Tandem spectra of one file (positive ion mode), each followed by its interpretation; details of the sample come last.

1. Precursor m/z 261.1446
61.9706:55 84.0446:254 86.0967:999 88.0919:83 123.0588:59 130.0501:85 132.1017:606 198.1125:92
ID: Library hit: gamma-Glutamylleucine; C11H20N2O5; [M+H]+; CC(C)CC(NC(=O)CCC(N)C(=O)O)C(=O)O. No standard was run, so an isomer is possible. Belongs to Carboxylic acids and derivatives. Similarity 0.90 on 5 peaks. Elutes at 1.0 min.
Assigned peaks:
- 198.1125 C10H16NO3+
- 132.1017 C6H14NO2+
- 130.0501 C5H8NO3+
- 86.0967 C5H12N+
- 84.0446 C4H6NO+

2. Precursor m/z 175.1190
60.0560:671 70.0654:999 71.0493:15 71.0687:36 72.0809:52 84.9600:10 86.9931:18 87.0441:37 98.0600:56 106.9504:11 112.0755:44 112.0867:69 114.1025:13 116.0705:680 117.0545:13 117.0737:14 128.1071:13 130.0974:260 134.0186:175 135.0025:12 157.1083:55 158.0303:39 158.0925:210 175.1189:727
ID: Neutral formula C6H14N4O2 ([M+H]+); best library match Arginine, SMILES N=C(N)NCCCC(N)C(=O)O. (Organic acids and derivatives / Carboxylic acids and derivatives). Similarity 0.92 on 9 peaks. Elutes at 0.3 min.
Assigned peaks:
- 175.1189 C6H15N4O2+ precursor
- 158.0925 C6H12N3O2+
- 157.1083 C6H13N4O+
- 130.0974 C5H12N3O+
- 116.0705 C5H10NO2+ (piece *CCCC(N)C(=O)O)
- 114.1025 C5H12N3+
- 112.0867 C5H10N3+
- 72.0809 C4H10N+
- 70.0654 C4H8N+

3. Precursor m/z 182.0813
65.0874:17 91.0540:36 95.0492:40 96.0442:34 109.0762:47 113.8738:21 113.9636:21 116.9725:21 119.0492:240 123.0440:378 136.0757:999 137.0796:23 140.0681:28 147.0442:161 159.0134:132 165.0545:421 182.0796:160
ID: C9H11NO3, seen as [M+H]+. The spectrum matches Tyrosine, NC(Cc1ccc(O)cc1)C(=O)O (MSI level 2). (Organic acids and derivatives / Carboxylic acids and derivatives). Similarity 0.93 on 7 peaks. Elutes at 0.4 min.
Assigned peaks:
- 182.0796 C9H12NO3+ precursor
- 165.0545 C9H9O3+
- 147.0442 C9H7O2+
- 136.0757 C8H10NO+
- 123.0440 C7H7O2+
- 119.0492 C8H7O+
- 95.0492 C6H7O+
- 91.0540 C7H7+

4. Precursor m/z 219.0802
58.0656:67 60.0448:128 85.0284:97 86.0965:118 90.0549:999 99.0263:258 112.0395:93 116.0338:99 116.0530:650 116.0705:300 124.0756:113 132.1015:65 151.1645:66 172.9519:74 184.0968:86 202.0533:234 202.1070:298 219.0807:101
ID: Ion C8H15N2O3S+, likely [M+H]+ of C8H14N2O3S; structure open. Class: Carboxylic acids and derivatives. Elutes at 0.5 min.
Chance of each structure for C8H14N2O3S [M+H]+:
- C=CCSCC(N)C(=O)NCC(=O)O (in silico): 0.08
- CC1(C)NC(C(=O)NCC(=O)O)CS1 (in silico): 0.04
- something else: 0.88
Assigned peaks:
- 219.0807 C8H15N2O3S+ precursor
- 202.0533 C8H12NO3S+
- 132.1015 C6H14NO2+
- 124.0756 C7H10NO+
- 116.0705 C5H10NO2+
- 116.0530 C5H10NS+
- 116.0338 C4H6NO3+
- 112.0395 C5H6NO2+
- 99.0263 C5H7S+
- 90.0549 C3H8NO2+
- 86.0965 C5H12N+
- 85.0284 C4H5O2+
- 60.0448 C2H6NO+
- 58.0656 C3H8N+

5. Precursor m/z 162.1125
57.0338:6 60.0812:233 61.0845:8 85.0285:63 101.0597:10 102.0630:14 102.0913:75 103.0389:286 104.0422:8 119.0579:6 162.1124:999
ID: Ion formula C7H16NO3+; adduct and structure open. Elutes at 0.3 min.
Assigned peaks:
- 162.1124 C7H16NO3+ precursor
- 103.0389 C4H7O3+
- 102.0913 C5H12NO+
- 85.0285 C4H5O2+
- 60.0812 C3H10N+

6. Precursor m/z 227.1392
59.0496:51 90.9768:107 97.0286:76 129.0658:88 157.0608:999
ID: Ion C11H19N2O3+, likely [M+H]+ of C11H18N2O3; structure open. Elutes at 1.1 min.
Chance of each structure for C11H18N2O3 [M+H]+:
- pentobarbital, CCCC(C)C1(CC)C(=O)NC(=O)NC1=O: 0.30
- 5-ethyl-5-pentan-3-yl-1,3-diazinane-2,4,6-trione, CCC(CC)C1(CC)C(=O)NC(=O)NC1=O: 0.28
- Amobarbital, CCC1(CCC(C)C)C(=O)N=C(O)NC1=O: 0.04
- 5-ethyl-6-hydroxy-1-pentan-2-ylpyrimidine-2,4-dione, CCCC(C)n1c(O)c(CC)c(=O)[nH]c1=O: 0.03
- something else: 0.35
Assigned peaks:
- 157.0608 C6H9N2O3+
- 129.0658 C5H9N2O2+
- 97.0286 C5H5O2+
- 59.0496 C3H7O+

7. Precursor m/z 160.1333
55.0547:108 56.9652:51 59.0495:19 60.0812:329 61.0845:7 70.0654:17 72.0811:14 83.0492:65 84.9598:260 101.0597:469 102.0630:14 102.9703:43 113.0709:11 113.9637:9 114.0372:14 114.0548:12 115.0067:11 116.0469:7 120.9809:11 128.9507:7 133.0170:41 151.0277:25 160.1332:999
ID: Ion formula C8H18NO2+; adduct and structure open. Elutes at 0.3 min.
Assigned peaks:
- 160.1332 C8H18NO2+ precursor
- 101.0597 C5H9O2+
- 83.0492 C5H7O+
- 60.0812 C3H10N+
- 59.0495 C3H7O+
- 55.0547 C4H7+

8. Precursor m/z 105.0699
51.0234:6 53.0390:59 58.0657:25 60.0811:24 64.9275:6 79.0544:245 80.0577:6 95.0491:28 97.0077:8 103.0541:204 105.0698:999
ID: Ion formula C8H9+; adduct and structure open. Elutes at 0.7 min.
Assigned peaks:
- 105.0698 C8H9+ precursor
- 79.0544 C6H7+
- 53.0390 C4H5+

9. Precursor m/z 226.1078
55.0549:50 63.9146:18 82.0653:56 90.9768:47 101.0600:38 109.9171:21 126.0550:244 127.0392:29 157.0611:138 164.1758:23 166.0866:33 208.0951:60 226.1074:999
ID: Ion formula C11H16NO4+; adduct and structure open. Elutes at 0.6 min.
Assigned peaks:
- 226.1074 C11H16NO4+ precursor
- 166.0866 C9H12NO2+
- 127.0392 C6H7O3+
- 126.0550 C6H8NO2+
- 101.0600 C5H9O2+
- 82.0653 C5H8N+
- 55.0549 C4H7+

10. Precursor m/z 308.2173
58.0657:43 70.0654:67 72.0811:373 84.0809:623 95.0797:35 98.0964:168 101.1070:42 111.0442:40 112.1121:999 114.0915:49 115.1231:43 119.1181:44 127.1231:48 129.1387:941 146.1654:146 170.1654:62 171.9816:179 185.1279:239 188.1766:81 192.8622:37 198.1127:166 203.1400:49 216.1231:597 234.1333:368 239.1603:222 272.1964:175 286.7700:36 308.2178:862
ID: Ion C13H30N3O5+, likely [M+H]+ of C13H29N3O5; structure open. Class: Organooxygen compounds. Elutes at 0.3 min.
Assigned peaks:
- 308.2178 C13H30N3O5+ precursor
- 272.1964 C13H26N3O3+
- 239.1603 C9H23N2O5+
- 234.1333 C10H20NO5+
- 216.1231 C10H18NO4+
- 198.1127 C10H16NO3+
- 188.1766 C9H22N3O+
- 170.1654 C9H20N3+
- 146.1654 C7H20N3+
- 129.1387 C7H17N2+
- 127.1231 C7H15N2+
- 119.1181 C5H15N2O+
- 115.1231 C6H15N2+
- 114.0915 C6H12NO+
- 112.1121 C7H14N+
- 101.1070 C5H13N2+
- 98.0964 C6H12N+
- 84.0809 C5H10N+
- 72.0811 C4H10N+
- 70.0654 C4H8N+
- 58.0657 C3H8N+

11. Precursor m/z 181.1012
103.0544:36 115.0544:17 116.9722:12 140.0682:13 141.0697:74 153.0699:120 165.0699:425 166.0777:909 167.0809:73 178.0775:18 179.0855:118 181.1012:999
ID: Ion formula C14H13+; adduct and structure open. Elutes at 2.0 min.
Assigned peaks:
- 181.1012 C14H13+ precursor
- 166.0777 C13H10+•
- 165.0699 C13H9+
- 153.0699 C12H9+
- 141.0697 C11H9+

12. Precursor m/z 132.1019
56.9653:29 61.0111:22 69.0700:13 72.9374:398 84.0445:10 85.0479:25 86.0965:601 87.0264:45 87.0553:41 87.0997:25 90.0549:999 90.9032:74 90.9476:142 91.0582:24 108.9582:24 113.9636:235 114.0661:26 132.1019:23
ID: Ion C6H14NO2+, likely [M+H]+ of C6H13NO2; structure open. Class: Carboxylic acids and derivatives. Elutes at 0.4 min.
Chance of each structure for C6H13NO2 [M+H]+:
- 2-(propan-2-ylamino)propanoic acid, CC(C)NC(C)C(=O)O: 0.26
- Leucine, CC(C)CC(N)C(=O)O: 0.07
- something else: 0.67
Assigned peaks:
- 132.1019 C6H14NO2+ precursor
- 90.0549 C3H8NO2+
- 86.0965 C5H12N+

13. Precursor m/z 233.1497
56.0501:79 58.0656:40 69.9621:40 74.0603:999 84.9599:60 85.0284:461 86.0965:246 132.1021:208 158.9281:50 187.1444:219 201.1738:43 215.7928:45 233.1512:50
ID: Ion C10H21N2O4+, likely [M+H]+ of C10H20N2O4; structure open. Class: Carboxylic acids and derivatives. Elutes at 0.6 min.
Assigned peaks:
- 233.1512 C10H21N2O4+ precursor
- 187.1444 C9H19N2O2+
- 132.1021 C6H14NO2+
- 86.0965 C5H12N+
- 85.0284 C4H5O2+
- 74.0603 C3H8NO+
- 58.0656 C3H8N+
- 56.0501 C3H6N+

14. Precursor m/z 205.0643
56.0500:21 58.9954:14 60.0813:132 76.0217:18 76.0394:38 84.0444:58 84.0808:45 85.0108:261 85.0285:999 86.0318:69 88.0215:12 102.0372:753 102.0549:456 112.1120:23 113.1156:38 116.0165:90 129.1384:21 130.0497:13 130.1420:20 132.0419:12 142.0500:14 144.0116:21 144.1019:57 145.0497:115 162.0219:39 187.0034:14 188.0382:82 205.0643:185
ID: Ion formula C7H13N2O3S+; adduct and structure open. Class: Carboxylic acids and derivatives. Elutes at 0.4 min.
Chance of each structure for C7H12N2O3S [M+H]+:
- 2-[(2-methyl-1,3-thiazolidine-4-carbonyl)amino]acetic acid, CC1NC(C(=O)NCC(=O)O)CS1: 0.08
- C=CSCC(N)C(=O)NCC(=O)O (in silico): 0.04
- something else: 0.88
Assigned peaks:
- 205.0643 C7H13N2O3S+ precursor
- 188.0382 C7H10NO3S+
- 116.0165 C4H6NOS+
- 102.0549 C4H8NO2+
- 102.0372 C4H8NS+
- 85.0285 C4H5O2+
- 85.0108 C4H5S+
- 84.0808 C5H10N+
- 84.0444 C4H6NO+
- 60.0813 C3H10N+

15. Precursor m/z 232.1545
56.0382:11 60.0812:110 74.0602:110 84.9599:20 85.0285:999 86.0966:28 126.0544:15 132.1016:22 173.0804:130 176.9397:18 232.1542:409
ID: Level 3: CAR 4:0 | C11H21NO4 | [M+H]+. Branching and the place of the chain on the backbone are not determined. Elutes at 0.6 min.
Assigned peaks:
- 232.1542 C11H22NO4+ precursor
- 173.0804 C8H13O4+
- 85.0285 C4H5O2+
- 74.0602 C3H8NO+
- 60.0812 C3H10N+

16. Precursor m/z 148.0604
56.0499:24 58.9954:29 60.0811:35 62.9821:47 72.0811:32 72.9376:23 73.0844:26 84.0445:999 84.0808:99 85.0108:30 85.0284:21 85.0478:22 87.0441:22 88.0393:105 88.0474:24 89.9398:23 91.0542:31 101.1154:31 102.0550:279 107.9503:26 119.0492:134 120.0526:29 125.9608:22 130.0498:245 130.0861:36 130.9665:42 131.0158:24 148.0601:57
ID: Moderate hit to glutamic acid, NC(CCC(=O)O)C(=O)O; C5H9NO4 as [M+H]+. The formula is firmer than the structure. Compound class: Carboxylic acids and derivatives. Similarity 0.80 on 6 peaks. Elutes at 0.4 min.
Assigned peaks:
- 148.0601 C5H10NO4+ precursor
- 130.0498 C5H8NO3+
- 102.0550 C4H8NO2+
- 85.0284 C4H5O2+
- 84.0445 C4H6NO+
- 56.0499 C3H6N+

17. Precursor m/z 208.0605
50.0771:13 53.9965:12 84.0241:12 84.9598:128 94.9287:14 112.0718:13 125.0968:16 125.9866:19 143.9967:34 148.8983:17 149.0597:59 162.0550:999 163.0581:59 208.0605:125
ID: Ion C10H10NO4+, likely [M+H]+ of C10H9NO4; structure open. Elutes at 1.7 min.
Assigned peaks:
- 208.0605 C10H10NO4+ precursor
- 162.0550 C9H8NO2+
- 149.0597 C9H9O2+

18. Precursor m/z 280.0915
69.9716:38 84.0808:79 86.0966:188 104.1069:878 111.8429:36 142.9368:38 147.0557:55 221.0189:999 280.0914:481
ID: [M+Na]+ of C8H20NO6P: Glycero-3-phosphocholine, C[N+](C)(C)CCOP(=O)([O-])OCC(O)CO. Class: Glycerophospholipids. Elutes at 0.4 min.
Chance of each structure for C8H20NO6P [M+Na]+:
- Glycero-3-phosphocholine, C[N+](C)(C)CCOP(=O)([O-])OCC(O)CO: 0.98
- something else: 0.02
Assigned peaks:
- 280.0914 C8H20NNaO6P+ precursor
- 221.0189 C5H11NaO6P+ (piece *CCOP(=O)([O-])OCC(O)CO)
- 104.1069 C5H14NO+ choline
- 86.0966 C5H12N+
- 84.0808 C5H10N+

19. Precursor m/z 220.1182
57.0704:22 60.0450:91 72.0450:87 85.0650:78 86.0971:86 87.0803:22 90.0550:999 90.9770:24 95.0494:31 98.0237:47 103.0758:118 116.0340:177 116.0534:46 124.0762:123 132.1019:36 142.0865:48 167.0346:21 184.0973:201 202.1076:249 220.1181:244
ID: [M+H]+, C9H17NO5, CC(C)(CO)C(O)C(=O)NCCC(=O)O, pantothenic acid [level 2] Stereochemistry is not determined. Class: Organic oxygen compounds > Organooxygen compounds. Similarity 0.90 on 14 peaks. Elutes at 0.5 min.
Assigned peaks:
- 220.1181 C9H18NO5+ precursor
- 202.1076 C9H16NO4+
- 184.0973 C9H14NO3+
- 142.0865 C7H12NO2+
- 124.0762 C7H10NO+
- 116.0340 C4H6NO3+ (piece *C(=O)NCCC(=O)O)
- 103.0758 C5H11O2+ (piece *C(O)C(C)(C)CO)
- 98.0237 C4H4NO2+
- 95.0494 C6H7O+
- 90.0550 C3H8NO2+
- 87.0803 C5H11O+
- 86.0971 C5H12N+
- 85.0650 C5H9O+
- 72.0450 C3H6NO+
- 57.0704 C4H9+

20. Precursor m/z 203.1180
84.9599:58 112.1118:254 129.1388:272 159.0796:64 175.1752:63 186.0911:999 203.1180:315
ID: Ion C12H15N2O+, likely [M+H]+ of C12H14N2O; structure open. Elutes at 0.8 min.
Chance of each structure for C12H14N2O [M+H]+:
- Acetryptine, CC(=O)c1ccc2[nH]cc(CCN)c2c1: 0.28
- something else: 0.72
Assigned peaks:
- 203.1180 C12H15N2O+ precursor
- 186.0911 C12H12NO+
- 159.0796 C11H11O+

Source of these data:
Source: Rattus
MS platform: Q Exactive
Preparation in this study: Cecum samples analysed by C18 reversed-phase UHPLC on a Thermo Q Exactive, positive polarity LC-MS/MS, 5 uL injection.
Material: cecum
Method: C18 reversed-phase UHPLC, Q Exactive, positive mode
Title: SEED - Rat Cecum
Tags: SEED, CMI, rat, cecum
Accession: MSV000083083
